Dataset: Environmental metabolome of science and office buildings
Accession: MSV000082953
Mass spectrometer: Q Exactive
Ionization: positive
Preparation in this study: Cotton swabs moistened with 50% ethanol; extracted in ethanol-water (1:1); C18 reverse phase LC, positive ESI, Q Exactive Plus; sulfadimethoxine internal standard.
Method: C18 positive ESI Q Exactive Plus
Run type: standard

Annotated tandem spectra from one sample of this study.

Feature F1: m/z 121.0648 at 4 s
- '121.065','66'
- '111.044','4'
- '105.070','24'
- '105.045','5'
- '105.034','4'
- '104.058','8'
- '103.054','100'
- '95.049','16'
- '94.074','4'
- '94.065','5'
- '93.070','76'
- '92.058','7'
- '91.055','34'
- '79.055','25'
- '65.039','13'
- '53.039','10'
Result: Fragments: 103.054 C8H7+, 93.070 C7H9+, 91.055 C7H7+. Composition C8H9O+; not identified further. Likely class: Benzene and substituted derivatives.

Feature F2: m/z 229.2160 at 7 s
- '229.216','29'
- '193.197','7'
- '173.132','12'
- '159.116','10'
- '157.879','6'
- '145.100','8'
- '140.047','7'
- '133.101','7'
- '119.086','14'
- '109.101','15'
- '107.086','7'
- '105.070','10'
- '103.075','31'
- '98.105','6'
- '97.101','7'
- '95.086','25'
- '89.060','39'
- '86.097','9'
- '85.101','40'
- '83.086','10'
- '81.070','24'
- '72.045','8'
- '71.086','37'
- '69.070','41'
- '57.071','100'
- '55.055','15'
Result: Level 3: C14H28O2 | [M+H]+ | Myristic acid or isomer | C(C)CCCCCCCCCCCC(=O)O Could also be FA 14:0. Class: Lipids and lipid-like molecules > Fatty Acyls.

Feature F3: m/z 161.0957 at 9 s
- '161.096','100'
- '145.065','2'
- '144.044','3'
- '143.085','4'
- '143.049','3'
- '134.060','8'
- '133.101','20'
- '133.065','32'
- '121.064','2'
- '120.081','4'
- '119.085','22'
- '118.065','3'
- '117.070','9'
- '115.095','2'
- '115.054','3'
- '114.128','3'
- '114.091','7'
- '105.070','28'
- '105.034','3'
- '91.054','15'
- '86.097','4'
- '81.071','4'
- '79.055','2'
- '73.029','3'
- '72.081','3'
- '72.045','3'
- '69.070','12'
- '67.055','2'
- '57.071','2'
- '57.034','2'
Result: Precursor ion composition C11H13O+; no structure assigned.

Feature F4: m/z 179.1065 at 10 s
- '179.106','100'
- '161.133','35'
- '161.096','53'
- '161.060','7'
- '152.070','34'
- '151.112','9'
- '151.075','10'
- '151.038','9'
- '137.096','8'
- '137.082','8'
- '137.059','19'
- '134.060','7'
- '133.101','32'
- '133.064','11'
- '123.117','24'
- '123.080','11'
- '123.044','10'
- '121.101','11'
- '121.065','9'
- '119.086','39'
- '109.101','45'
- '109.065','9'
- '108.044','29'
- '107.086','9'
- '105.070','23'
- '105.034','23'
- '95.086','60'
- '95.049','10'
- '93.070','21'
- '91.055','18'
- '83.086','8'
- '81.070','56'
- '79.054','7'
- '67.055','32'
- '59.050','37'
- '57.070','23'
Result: Main product ions: 161.096 C11H13O+, 95.086 C7H11+, 81.070 C6H9+. Composition C11H15O2+; not identified further.

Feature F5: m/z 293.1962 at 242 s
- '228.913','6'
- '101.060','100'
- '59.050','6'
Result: Assigned ions: 101.060 C5H9O2+, 59.050 C3H7O+. Composition C14H29O6+; not identified further.

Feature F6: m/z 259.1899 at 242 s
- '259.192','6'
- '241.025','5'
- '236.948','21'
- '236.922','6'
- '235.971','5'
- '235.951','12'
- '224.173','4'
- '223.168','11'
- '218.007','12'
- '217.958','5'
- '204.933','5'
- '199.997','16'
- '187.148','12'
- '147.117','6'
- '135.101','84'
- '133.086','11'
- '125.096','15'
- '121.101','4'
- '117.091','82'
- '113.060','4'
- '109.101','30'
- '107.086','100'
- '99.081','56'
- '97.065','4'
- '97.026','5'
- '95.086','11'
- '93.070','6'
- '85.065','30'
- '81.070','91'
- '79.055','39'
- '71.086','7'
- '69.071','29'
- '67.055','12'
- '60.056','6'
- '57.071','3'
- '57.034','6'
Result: Fragment formulas: 135.101 C6H15O3+, 117.091 C6H13O2+, 107.086 C8H11+, 81.070 C6H9+. Ion C14H27O4+, likely [M+H]+ of C14H26O4; structure open.

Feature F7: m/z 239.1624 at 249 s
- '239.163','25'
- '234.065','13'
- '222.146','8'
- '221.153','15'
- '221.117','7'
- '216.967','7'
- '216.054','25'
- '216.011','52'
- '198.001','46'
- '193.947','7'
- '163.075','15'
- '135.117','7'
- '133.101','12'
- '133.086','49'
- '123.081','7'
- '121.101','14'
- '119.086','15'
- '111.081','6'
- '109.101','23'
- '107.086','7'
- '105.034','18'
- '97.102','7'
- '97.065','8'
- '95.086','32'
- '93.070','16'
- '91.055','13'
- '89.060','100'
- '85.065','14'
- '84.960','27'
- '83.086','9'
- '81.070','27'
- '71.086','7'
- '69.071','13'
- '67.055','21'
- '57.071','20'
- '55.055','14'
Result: Peaks explained: 109.101 C8H13+, 105.034 C7H5O+, 95.086 C7H11+, 81.070 C6H9+, 67.055 C5H7+, 57.071 C4H9+. Composition C14H23O3+; not identified further.

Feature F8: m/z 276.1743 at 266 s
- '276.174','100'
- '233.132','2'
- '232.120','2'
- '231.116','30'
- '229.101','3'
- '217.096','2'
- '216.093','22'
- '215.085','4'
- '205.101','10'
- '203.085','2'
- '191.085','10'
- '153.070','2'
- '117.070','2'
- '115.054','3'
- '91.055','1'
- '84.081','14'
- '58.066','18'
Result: Losses: C2H7N (dimethylamine or ethylamine) to 231.116. Marker ions: 58.066 dimethyliminium. Neutral formula C20H21N ([M+H]+); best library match cyclobenzaprine, SMILES CN(C)CCC=C1c2ccccc2C=Cc2ccccc21. A positional isomer or stereoisomer could give the same spectrum. Belongs to Benzenoids / Dibenzocycloheptenes.

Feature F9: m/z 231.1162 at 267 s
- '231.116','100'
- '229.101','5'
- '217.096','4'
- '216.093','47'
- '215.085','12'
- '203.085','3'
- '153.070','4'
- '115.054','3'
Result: Assigned ions: 215.085 C17H11+, 203.085 C16H11+, 153.070 C12H9+, 115.054 C9H7+. Composition C18H15+; not identified further. Possibly formed in the source.

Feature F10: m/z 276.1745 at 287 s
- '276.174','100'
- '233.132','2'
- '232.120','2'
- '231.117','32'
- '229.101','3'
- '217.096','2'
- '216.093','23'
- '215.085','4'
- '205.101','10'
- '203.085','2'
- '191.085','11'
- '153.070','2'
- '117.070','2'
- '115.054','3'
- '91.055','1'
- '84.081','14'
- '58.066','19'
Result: Peaks explained: 231.117 C18H15+, 58.066 C3H8N+. Ion C20H22N+, likely [M+H]+ of C20H21N; structure open. Likely class: Dibenzocycloheptenes.
Possible structures for C20H21N [M+H]+ (probability): cyclobenzaprine, CN(C)CCC=C1c2ccccc2C=Cc2ccccc21, p=47%; CN(C)CCC=C1C=c2ccccc2=Cc2ccccc21, p=6%; other, p=47%

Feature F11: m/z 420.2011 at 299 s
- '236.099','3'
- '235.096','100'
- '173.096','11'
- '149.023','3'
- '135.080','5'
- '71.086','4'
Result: Fragments: 235.096 C13H15O4+, 173.096 C12H13O+, 135.080 C9H11O+. Ion C22H30NO7+, likely [M+NH4]+ of C22H26O7; structure open. Likely class: Benzene and substituted derivatives.
Possible structures for C22H26O7 [M+NH4]+ (probability): CC(C)(c1ccc(OCC(O)CO)cc1)c1ccc(OCC2COC(=O)O2)cc1 (in silico), p=21%; other, p=79%

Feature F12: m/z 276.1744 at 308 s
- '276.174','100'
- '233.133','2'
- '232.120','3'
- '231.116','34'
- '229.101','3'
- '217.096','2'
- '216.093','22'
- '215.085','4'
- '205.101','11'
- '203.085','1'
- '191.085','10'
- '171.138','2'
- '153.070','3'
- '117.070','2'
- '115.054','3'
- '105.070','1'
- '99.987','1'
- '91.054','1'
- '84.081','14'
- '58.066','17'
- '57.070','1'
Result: Ion C20H22N+, likely [M+H]+ of C20H21N; structure open. Likely class: Dibenzocycloheptenes.
Possible structures for C20H21N [M+H]+ (probability): cyclobenzaprine, CN(C)CCC=C1c2ccccc2C=Cc2ccccc21, p=47%; CN(C)CCC=C1C=c2ccccc2=Cc2ccccc21, p=6%; other, p=47%

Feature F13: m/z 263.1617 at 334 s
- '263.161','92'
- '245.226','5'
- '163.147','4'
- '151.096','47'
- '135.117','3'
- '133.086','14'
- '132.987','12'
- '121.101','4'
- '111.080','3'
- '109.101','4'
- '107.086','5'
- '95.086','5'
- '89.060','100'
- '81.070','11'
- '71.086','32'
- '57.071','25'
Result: Composition C14H24NaO3+; not identified further. This ion alone may not settle the call.

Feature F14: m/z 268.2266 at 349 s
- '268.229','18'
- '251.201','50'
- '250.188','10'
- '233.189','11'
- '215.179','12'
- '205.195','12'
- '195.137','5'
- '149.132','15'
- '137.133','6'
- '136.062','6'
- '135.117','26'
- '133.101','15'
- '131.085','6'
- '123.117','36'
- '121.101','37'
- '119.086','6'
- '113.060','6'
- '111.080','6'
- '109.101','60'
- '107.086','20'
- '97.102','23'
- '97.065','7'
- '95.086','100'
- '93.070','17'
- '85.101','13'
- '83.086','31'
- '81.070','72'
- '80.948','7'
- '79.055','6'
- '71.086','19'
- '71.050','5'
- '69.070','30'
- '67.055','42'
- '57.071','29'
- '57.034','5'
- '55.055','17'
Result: Main product ions: 109.101 C8H13+, 95.086 C7H11+, 81.070 C6H9+. Composition C16H30NO2+; not identified further.

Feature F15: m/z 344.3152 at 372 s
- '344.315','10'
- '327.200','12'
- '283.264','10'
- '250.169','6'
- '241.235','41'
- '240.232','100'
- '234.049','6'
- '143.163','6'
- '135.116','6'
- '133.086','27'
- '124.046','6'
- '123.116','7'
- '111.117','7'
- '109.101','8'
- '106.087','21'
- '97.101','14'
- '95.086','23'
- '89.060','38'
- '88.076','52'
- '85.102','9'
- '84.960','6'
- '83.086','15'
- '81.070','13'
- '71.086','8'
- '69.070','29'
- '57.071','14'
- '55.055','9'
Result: Assigned ions: 240.232 C15H30NO+, 88.076 C4H10NO+, 69.070 C5H9+. Composition C20H42NO3+; not identified further.

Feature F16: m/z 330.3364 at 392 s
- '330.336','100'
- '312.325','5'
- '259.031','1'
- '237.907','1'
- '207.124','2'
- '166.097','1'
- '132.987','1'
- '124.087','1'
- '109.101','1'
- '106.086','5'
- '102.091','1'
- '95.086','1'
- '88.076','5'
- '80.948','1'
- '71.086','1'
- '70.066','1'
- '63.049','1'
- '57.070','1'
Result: Fragment formulas: 312.325 C20H42NO+, 109.101 C8H13+, 95.086 C7H11+, 71.086 C5H11+, 57.070 C4H9+. Composition C20H44NO2+; not identified further.

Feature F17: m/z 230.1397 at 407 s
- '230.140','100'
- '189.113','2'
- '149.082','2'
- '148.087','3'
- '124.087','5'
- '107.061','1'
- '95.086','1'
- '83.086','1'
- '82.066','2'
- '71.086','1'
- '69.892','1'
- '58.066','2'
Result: Peaks explained: 189.113 C10H13N4+, 149.082 C7H9N4+, 148.087 C8H10N3+, 124.087 C6H10N3+, 82.066 C5H8N+, 58.066 C3H8N+. Best ion formula, uncertain: C12H16N5+.

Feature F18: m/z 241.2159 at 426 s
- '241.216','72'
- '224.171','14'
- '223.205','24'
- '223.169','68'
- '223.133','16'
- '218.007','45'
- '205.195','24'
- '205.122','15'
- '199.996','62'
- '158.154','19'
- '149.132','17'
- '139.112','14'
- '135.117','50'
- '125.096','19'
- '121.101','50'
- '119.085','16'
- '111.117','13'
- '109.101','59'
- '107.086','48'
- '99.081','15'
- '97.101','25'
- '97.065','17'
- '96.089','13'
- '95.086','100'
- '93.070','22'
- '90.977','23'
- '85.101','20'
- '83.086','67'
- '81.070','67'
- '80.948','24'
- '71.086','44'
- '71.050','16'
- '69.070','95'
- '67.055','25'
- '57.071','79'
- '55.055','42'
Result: Assigned ions: 95.086 C7H11+, 81.070 C6H9+, 69.070 C5H9+, 57.071 C4H9+. Composition C15H29O2+; not identified further.
